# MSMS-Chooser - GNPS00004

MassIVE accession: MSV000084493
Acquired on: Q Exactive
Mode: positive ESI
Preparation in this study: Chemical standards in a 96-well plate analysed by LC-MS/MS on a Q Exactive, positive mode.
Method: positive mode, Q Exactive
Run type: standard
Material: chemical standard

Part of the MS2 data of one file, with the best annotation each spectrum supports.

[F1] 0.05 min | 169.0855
56.9656 12
81.0706 31 C6H9+ (C3H4O3 lost)
84.9604 17
109.0652 100 C7H9O+ (C2H4O2 lost)
111.0445 27 C6H7O2+ (C3H6O lost)
123.0808 60 C8H11O+ (CH2O2 lost)
127.0758 11 C7H11O2+ (C2H2O lost)
130.9822 8
144.9978 6
169.0861 26 precursor
Assignment: Likely formula C9H12O3 ([M+H]+, ion C9H13O3+).
Chance of each structure for C9H12O3 [M+H]+: 3-methyl-2-(3-oxobutyl)-2H-furan-5-one, CC(=O)CCC1OC(=O)C=C1C 0.18; 3,5-dimethyl-5-(2-oxopropyl)furan-2-one, CC(=O)CC1(C)C=C(C)C(=O)O1 0.14; CC(=O)CCC1=C(C)COC1=O (in silico) 0.07; CC(=O)CC1OC(=O)C(C)=C1C (in silico) 0.03; other 0.58

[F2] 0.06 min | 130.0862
57.9356 4
84.0814 100 C5H10N+ (CH2O2 lost)
116.9723 23
117.9801 4
130.0865 45 precursor
Assignment: Likely formula C6H11NO2 ([M+H]+, ion C6H12NO2+).
Chance of each structure for C6H11NO2 [M+H]+: Pipecolic acid, O=C(O)C1CCCCN1 0.18; other 0.82

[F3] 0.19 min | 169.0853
56.9656 16
81.0705 41 C6H9+ (C3H4O3 lost)
84.9604 30
109.0652 100 C7H9O+ (C2H4O2 lost)
111.0445 29 C6H7O2+ (C3H6O lost)
116.9667 9
123.0807 46 C8H11O+ (CH2O2 lost)
127.0757 11 C7H11O2+ (C2H2O lost)
130.9822 9
169.0859 25 precursor
Assignment: Likely formula C9H12O3 ([M+H]+, ion C9H13O3+).
Chance of each structure for C9H12O3 [M+H]+: 3-methyl-2-(3-oxobutyl)-2H-furan-5-one, CC(=O)CCC1OC(=O)C=C1C 0.18; 3,5-dimethyl-5-(2-oxopropyl)furan-2-one, CC(=O)CC1(C)C=C(C)C(=O)O1 0.14; CC(=O)CCC1=C(C)COC1=O (in silico) 0.07; CC(=O)CC1OC(=O)C(C)=C1C (in silico) 0.03; other 0.58
